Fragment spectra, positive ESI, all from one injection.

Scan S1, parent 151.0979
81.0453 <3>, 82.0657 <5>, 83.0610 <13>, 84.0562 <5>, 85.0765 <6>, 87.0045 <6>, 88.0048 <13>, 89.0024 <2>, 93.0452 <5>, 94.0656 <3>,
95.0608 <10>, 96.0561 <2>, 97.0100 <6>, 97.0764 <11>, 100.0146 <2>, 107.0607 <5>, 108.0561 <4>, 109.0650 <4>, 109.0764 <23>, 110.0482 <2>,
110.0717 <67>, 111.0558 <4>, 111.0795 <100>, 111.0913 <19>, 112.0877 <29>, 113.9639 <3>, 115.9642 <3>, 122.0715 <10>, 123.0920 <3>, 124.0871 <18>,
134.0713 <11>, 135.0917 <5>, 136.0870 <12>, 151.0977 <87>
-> Ion formula C7H11N4+; adduct and structure open. tR 6.3 min.
Peaks: 82.0657 C5H8N+ (C2H3N3 lost); 83.0610 C4H7N2+ (C3H4N2 lost); 84.0562 C3H6N3+ (C4H5N lost); 85.0765 C4H9N2+ (C3H2N2 lost); 93.0452 C5H5N2+ (C2H6N2 lost); 95.0608 C5H7N2+ (C2H4N2 lost); 97.0764 C5H9N2+ (C2H2N2 lost); 107.0607 C6H7N2+ (CH4N2 lost); 109.0764 C6H9N2+ (CH2N2 lost); 110.0717 C5H8N3+ (C2H3N lost); 111.0913 C6H11N2+ (CN2 lost); 112.0877 C5H10N3+ (C2HN lost); 122.0715 C6H8N3+ (CH3N lost); 124.0871 C6H10N3+ (HCN lost); 134.0713 C7H8N3+ (NH3 lost); 151.0977 precursor

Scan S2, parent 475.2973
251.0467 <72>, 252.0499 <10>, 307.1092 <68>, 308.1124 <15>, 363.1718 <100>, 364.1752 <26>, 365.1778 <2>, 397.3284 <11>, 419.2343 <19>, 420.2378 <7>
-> Ion C28H44O4P+, likely [M+H]+ of C28H43O4P; structure open. tR 6.4 min.
Peaks: 251.0467 C12H12O4P+; 307.1092 C16H20O4P+; 363.1718 C20H28O4P+; 419.2343 C24H36O4P+ (C4H8 lost)
Ranked candidates for C28H43O4P [M+H]+: 0.30 bis(2,4-ditert-butylphenyl) hydrogen phosphate, CC(C)(C)c1ccc(OP(=O)(O)Oc2ccc(C(C)(C)C)cc2C(C)(C)C)c(C(C)(C)C)c1; 0.07 bis(2,6-ditert-butylphenyl) hydrogen phosphate, CC(C)(C)c1cccc(C(C)(C)C)c1OP(=O)(O)Oc1c(C(C)(C)C)cccc1C(C)(C)C; 0.04 CC(C)(C)CC(C)(C)c1ccc(OP(=O)(O)Oc2ccc(C(C)(C)CC(C)(C)C)cc2)cc1; 0.03 bis(3,5-ditert-butylphenyl) hydrogen phosphate, CC(C)(C)c1cc(OP(=O)(O)Oc2cc(C(C)(C)C)cc(C(C)(C)C)c2)cc(C(C)(C)C)c1; 0.56 other

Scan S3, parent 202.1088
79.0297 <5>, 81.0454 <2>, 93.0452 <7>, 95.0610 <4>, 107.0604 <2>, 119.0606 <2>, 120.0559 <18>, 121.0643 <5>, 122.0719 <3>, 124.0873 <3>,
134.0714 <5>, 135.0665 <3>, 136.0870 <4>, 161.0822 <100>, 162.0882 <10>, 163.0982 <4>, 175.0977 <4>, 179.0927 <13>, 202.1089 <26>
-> Ion formula C10H12N5+; adduct and structure open. tR 6.5 min.
Peaks: 79.0297 C4H3N2+; 93.0452 C5H5N2+; 120.0559 C6H6N3+ (C4H6N2 lost); 134.0714 C7H8N3+ (C3H4N2 lost); 136.0870 C7H10N3+ (C3H2N2 lost); 161.0822 C8H9N4+ (C2H3N lost); 163.0982 C8H11N4+ (C2HN lost); 202.1089 precursor

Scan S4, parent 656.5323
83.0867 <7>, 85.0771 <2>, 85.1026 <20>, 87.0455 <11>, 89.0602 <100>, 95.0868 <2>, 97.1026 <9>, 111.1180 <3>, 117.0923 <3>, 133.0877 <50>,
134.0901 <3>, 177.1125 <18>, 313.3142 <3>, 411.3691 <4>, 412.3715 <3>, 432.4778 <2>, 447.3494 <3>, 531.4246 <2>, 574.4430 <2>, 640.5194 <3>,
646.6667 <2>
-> No annotation. tR 6.6 min.

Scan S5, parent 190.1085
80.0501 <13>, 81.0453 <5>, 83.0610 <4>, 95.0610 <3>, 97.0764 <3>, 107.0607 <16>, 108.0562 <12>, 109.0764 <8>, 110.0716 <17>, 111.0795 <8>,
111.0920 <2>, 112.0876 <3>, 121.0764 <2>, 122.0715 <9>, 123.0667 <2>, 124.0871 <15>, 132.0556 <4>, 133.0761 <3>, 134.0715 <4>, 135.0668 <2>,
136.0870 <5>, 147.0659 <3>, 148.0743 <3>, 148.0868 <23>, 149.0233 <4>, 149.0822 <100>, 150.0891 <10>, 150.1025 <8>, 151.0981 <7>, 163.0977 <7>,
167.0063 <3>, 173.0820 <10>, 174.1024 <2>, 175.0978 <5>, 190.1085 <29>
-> Ion formula C9H12N5+; adduct and structure open. tR 6.6 min.
Peaks: 80.0501 C5H6N+; 81.0453 C4H5N2+; 83.0610 C4H7N2+; 107.0607 C6H7N2+ (C3H5N3 lost); 108.0562 C5H6N3+ (C4H6N2 lost); 109.0764 C6H9N2+ (C3H3N3 lost); 110.0716 C5H8N3+ (C4H4N2 lost); 122.0715 C6H8N3+ (C3H4N2 lost); 124.0871 C6H10N3+ (C3H2N2 lost); 134.0715 C7H8N3+ (C2H4N2 lost); 136.0870 C7H10N3+ (C2H2N2 lost); 148.0868 C8H10N3+ (CH2N2 lost); 149.0822 C7H9N4+ (C2H3N lost); 150.0891 C7H10N4+•; 150.1025 C8H12N3+ (CN2 lost); 151.0981 C7H11N4+ (C2HN lost); 163.0977 C8H11N4+ (HCN lost); 173.0820 C9H9N4+ (NH3 lost); 190.1085 precursor

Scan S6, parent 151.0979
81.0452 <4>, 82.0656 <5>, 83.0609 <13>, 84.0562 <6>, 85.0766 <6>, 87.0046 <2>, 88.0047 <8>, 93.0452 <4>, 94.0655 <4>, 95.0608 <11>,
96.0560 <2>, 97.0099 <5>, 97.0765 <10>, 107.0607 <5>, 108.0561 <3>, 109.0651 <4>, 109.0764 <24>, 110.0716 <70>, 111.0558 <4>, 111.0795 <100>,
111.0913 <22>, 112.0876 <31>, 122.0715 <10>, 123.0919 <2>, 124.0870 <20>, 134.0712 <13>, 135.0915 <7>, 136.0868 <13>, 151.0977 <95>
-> Ion formula C7H11N4+; adduct and structure open. tR 6.7 min.
Peaks: 82.0656 C5H8N+ (C2H3N3 lost); 83.0609 C4H7N2+ (C3H4N2 lost); 84.0562 C3H6N3+ (C4H5N lost); 85.0766 C4H9N2+ (C3H2N2 lost); 93.0452 C5H5N2+ (C2H6N2 lost); 95.0608 C5H7N2+ (C2H4N2 lost); 97.0765 C5H9N2+ (C2H2N2 lost); 107.0607 C6H7N2+ (CH4N2 lost); 109.0764 C6H9N2+ (CH2N2 lost); 110.0716 C5H8N3+ (C2H3N lost); 111.0913 C6H11N2+ (CN2 lost); 112.0876 C5H10N3+ (C2HN lost); 122.0715 C6H8N3+ (CH3N lost); 124.0870 C6H10N3+ (HCN lost); 134.0712 C7H8N3+ (NH3 lost); 151.0977 precursor

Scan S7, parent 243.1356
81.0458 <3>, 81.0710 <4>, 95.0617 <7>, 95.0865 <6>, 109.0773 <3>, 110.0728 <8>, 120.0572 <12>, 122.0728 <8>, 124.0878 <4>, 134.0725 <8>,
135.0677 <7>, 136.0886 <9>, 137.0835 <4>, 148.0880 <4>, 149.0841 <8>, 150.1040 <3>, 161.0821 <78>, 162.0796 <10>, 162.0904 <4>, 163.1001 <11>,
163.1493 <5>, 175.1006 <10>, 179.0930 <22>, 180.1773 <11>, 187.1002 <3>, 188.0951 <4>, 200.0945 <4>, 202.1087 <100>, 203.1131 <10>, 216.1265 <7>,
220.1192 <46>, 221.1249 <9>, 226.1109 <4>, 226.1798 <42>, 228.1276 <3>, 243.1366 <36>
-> Ion formula C12H15N6+; adduct and structure open. Another ion of the same compound would help confirm this. tR 6.8 min.
Peaks: 95.0865 C7H11+; 161.0821 C8H9N4+ (C4H6N2 lost); 202.1087 C10H12N5+ (C2H3N lost); 243.1366 precursor

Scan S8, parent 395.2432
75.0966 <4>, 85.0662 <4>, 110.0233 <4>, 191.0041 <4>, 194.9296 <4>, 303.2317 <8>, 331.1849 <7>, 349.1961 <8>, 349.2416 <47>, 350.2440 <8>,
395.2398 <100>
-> Unknown. tR 6.9 min.

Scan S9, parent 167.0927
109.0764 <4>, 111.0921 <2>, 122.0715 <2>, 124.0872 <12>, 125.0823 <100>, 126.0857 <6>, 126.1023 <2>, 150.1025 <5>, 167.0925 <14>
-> Ion formula C7H11N4O+; adduct and structure open. tR 7.0 min.
Peaks: 124.0872 C6H10N3+ (HNCO lost); 125.0823 C5H9N4+ (C2H2O lost); 167.0925 precursor

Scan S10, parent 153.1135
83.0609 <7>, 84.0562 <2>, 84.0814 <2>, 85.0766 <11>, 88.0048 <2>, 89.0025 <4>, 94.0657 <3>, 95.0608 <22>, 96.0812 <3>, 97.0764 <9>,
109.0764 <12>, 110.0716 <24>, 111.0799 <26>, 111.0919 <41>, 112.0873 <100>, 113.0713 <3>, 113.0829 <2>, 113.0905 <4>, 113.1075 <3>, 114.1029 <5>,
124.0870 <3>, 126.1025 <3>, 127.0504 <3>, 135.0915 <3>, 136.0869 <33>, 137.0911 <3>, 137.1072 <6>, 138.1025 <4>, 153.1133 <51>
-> Ion formula C7H13N4+; adduct and structure open. tR 7.0 min.
Peaks: 83.0609 C4H7N2+ (C3H6N2 lost); 85.0766 C4H9N2+ (C3H4N2 lost); 95.0608 C5H7N2+ (C2H6N2 lost); 97.0764 C5H9N2+ (C2H4N2 lost); 109.0764 C6H9N2+ (CH4N2 lost); 110.0716 C5H8N3+ (C2H5N lost); 111.0919 C6H11N2+ (CH2N2 lost); 112.0873 C5H10N3+ (C2H3N lost); 114.1029 C5H12N3+ (C2HN lost); 136.0869 C7H10N3+ (NH3 lost); 153.1133 precursor

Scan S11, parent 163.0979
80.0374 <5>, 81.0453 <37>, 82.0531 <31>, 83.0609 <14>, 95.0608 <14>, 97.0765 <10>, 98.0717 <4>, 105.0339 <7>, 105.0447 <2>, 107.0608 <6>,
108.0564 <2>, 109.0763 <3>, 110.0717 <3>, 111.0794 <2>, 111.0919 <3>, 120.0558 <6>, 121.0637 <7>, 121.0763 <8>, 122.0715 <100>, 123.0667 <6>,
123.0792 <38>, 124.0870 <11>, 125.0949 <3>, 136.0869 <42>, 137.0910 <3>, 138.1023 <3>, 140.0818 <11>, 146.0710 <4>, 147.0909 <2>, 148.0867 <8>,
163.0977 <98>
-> Ion formula C8H11N4+; adduct and structure open. tR 7.0 min.
Peaks: 81.0453 C4H5N2+ (C4H6N2 lost); 83.0609 C4H7N2+ (C4H4N2 lost); 95.0608 C5H7N2+ (C3H4N2 lost); 97.0765 C5H9N2+ (C3H2N2 lost); 98.0717 C4H8N3+ (C4H3N lost); 107.0608 C6H7N2+ (C2H4N2 lost); 120.0558 C6H6N3+ (C2H5N lost); 121.0763 C7H9N2+ (CH2N2 lost); 122.0715 C6H8N3+ (C2H3N lost); 124.0870 C6H10N3+ (C2HN lost); 136.0869 C7H10N3+ (HCN lost); 146.0710 C8H8N3+ (NH3 lost); 163.0977 precursor

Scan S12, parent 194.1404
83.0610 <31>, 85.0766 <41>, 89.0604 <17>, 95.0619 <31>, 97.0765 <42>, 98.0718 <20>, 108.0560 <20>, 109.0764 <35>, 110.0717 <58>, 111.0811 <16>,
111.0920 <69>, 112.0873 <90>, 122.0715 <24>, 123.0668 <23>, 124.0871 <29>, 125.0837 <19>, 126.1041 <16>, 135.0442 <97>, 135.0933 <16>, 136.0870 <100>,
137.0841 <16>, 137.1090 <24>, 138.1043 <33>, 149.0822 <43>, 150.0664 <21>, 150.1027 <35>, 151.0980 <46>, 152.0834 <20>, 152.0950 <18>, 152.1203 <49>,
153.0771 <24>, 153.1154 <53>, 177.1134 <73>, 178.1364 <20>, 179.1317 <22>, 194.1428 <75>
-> Ion formula C9H16N5+; adduct and structure open. tR 7.2 min.
Peaks: 83.0610 C4H7N2+; 85.0766 C4H9N2+; 97.0765 C5H9N2+ (C4H7N3 lost); 98.0718 C4H8N3+ (C5H8N2 lost); 108.0560 C5H6N3+ (C4H10N2 lost); 109.0764 C6H9N2+ (C3H7N3 lost); 110.0717 C5H8N3+ (C4H8N2 lost); 111.0920 C6H11N2+ (C3H5N3 lost); 112.0873 C5H10N3+ (C4H6N2 lost); 122.0715 C6H8N3+ (C3H8N2 lost); 124.0871 C6H10N3+ (C3H6N2 lost); 136.0870 C7H10N3+ (C2H6N2 lost); 149.0822 C7H9N4+ (C2H7N lost); 150.1027 C8H12N3+ (CH4N2 lost); 151.0980 C7H11N4+ (C2H5N lost)

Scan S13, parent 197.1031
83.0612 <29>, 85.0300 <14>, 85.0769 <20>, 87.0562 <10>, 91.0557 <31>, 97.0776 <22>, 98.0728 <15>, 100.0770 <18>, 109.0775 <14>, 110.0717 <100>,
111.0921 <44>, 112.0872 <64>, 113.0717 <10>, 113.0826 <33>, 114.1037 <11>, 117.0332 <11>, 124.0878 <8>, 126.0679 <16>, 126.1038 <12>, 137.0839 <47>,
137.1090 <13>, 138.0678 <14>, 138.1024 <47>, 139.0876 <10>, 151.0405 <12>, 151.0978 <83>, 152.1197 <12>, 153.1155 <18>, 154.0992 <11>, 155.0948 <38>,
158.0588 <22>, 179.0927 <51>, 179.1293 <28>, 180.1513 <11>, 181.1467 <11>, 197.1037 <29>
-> Ion C8H13N4O2+, likely [M+H]+ of C8H12N4O2; structure open. tR 7.3 min.
Peaks: 83.0612 C4H7N2+; 85.0769 C4H9N2+; 87.0562 C3H7N2O+; 110.0717 C5H8N3+ (C3H5NO2 lost); 111.0921 C6H11N2+ (C2H2N2O2 lost); 112.0872 C5H10N3+ (C3H3NO2 lost); 113.0717 C5H9N2O+ (C3H4N2O lost); 113.0826 C4H9N4+ (C4H4O2 lost); 124.0878 C6H10N3+ (C2H3NO2 lost); 138.1024 C7H12N3+ (CHNO2 lost); 139.0876 C7H11N2O+ (CH2N2O lost); 151.0978 C7H11N4+ (CH2O2 lost); 179.0927 C8H11N4O+ (H2O lost); 197.1037 precursor
Ranked candidates for C8H12N4O2 [M+H]+: 0.09 2-acetamido-3-(1H-imidazol-5-yl)propanamide, CC(=O)NC(Cc1cnc[nH]1)C(N)=O; 0.06 N-acetyl-2-amino-3-(1H-imidazol-5-yl)propanamide, CC(=O)NC(=O)C(N)Cc1cnc[nH]1; 0.03 CC(=N)NC(Cc1cnc[nH]1)C(=O)O (in silico); 0.82 other

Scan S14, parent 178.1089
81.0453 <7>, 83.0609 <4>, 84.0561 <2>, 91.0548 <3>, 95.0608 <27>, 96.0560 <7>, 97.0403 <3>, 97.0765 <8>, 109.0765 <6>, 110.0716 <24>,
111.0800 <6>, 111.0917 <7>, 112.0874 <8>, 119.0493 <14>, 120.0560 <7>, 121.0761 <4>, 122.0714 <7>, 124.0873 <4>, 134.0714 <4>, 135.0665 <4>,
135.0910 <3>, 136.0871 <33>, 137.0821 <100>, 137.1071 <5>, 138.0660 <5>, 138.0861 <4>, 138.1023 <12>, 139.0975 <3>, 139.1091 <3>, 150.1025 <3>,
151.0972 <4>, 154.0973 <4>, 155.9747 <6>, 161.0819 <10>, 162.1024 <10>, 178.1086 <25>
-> Ion formula C8H12N5+; adduct and structure open. tR 7.4 min.
Peaks: 81.0453 C4H5N2+ (C4H7N3 lost); 83.0609 C4H7N2+ (C4H5N3 lost); 95.0608 C5H7N2+ (C3H5N3 lost); 96.0560 C4H6N3+ (C4H6N2 lost); 97.0765 C5H9N2+ (C3H3N3 lost); 109.0765 C6H9N2+ (C2H3N3 lost); 110.0716 C5H8N3+ (C3H4N2 lost); 111.0917 C6H11N2+ (C2HN3 lost); 112.0874 C5H10N3+ (C3H2N2 lost); 120.0560 C6H6N3+ (C2H6N2 lost); 121.0761 C7H9N2+ (CH3N3 lost); 122.0714 C6H8N3+ (C2H4N2 lost); 134.0714 C7H8N3+ (CH4N2 lost); 136.0871 C7H10N3+ (CH2N2 lost); 137.0821 C6H9N4+ (C2H3N lost); 138.1023 C7H12N3+ (CN2 lost); 151.0972 C7H11N4+ (HCN lost); 161.0819 C8H9N4+ (NH3 lost); 178.1086 precursor

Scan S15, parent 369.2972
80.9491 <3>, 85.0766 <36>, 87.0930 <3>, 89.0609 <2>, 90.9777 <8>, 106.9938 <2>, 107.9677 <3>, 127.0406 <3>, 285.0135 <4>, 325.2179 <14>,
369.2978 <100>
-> No confident match or formula. tR 7.5 min.

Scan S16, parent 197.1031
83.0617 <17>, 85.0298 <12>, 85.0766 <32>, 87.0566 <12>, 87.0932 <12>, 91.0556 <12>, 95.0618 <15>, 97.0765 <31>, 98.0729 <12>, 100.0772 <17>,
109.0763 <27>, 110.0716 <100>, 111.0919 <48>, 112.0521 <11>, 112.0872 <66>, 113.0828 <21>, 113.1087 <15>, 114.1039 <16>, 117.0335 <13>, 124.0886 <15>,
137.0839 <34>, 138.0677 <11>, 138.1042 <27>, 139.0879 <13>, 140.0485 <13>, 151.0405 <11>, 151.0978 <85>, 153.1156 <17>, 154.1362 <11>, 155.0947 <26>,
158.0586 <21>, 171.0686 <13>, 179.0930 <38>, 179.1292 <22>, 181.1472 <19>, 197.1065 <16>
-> Ion C8H13N4O2+, likely [M+H]+ of C8H12N4O2; structure open. tR 7.6 min.
Peaks: 85.0766 C4H9N2+; 97.0765 C5H9N2+; 109.0763 C6H9N2+ (C2H4N2O2 lost); 110.0716 C5H8N3+ (C3H5NO2 lost); 111.0919 C6H11N2+ (C2H2N2O2 lost); 112.0872 C5H10N3+ (C3H3NO2 lost); 113.0828 C4H9N4+ (C4H4O2 lost); 151.0978 C7H11N4+ (CH2O2 lost); 179.0930 C8H11N4O+ (H2O lost)
Ranked candidates for C8H12N4O2 [M+H]+: 0.09 2-acetamido-3-(1H-imidazol-5-yl)propanamide, CC(=O)NC(Cc1cnc[nH]1)C(N)=O; 0.06 N-acetyl-2-amino-3-(1H-imidazol-5-yl)propanamide, CC(=O)NC(=O)C(N)Cc1cnc[nH]1; 0.03 CC(=N)NC(Cc1cnc[nH]1)C(=O)O (in silico); 0.82 other

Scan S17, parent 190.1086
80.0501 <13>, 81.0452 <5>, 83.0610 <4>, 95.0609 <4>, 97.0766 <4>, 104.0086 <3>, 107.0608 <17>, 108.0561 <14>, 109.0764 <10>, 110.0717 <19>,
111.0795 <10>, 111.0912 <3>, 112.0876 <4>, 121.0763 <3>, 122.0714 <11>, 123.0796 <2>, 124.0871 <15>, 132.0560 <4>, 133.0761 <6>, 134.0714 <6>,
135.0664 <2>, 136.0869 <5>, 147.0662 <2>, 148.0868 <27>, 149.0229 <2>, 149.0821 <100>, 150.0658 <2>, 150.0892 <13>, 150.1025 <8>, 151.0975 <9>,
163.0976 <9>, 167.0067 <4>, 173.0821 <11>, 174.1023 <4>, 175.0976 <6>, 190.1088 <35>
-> Ion formula C9H12N5+; adduct and structure open. tR 7.6 min.
Peaks: 80.0501 C5H6N+; 81.0452 C4H5N2+; 107.0608 C6H7N2+ (C3H5N3 lost); 108.0561 C5H6N3+ (C4H6N2 lost); 109.0764 C6H9N2+ (C3H3N3 lost); 110.0717 C5H8N3+ (C4H4N2 lost); 122.0714 C6H8N3+ (C3H4N2 lost); 124.0871 C6H10N3+ (C3H2N2 lost); 133.0761 C8H9N2+ (CH3N3 lost); 134.0714 C7H8N3+ (C2H4N2 lost); 136.0869 C7H10N3+ (C2H2N2 lost); 148.0868 C8H10N3+ (CH2N2 lost); 149.0821 C7H9N4+ (C2H3N lost); 150.0892 C7H10N4+•; 150.1025 C8H12N3+ (CN2 lost); 151.0975 C7H11N4+ (C2HN lost); 163.0976 C8H11N4+ (HCN lost); 173.0821 C9H9N4+ (NH3 lost); 190.1088 precursor

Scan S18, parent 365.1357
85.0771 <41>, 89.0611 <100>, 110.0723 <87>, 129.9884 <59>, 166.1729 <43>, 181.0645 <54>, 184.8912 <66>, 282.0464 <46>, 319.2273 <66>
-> No confident match or formula. tR 7.6 min.

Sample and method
Listed for the study as a whole: Homo sapiens, environmental samples
Acquired on: Orbitrap (Q-Exactive)
Preparation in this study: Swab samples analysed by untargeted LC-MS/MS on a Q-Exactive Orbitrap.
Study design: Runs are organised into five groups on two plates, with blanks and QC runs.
Run details: material: swab
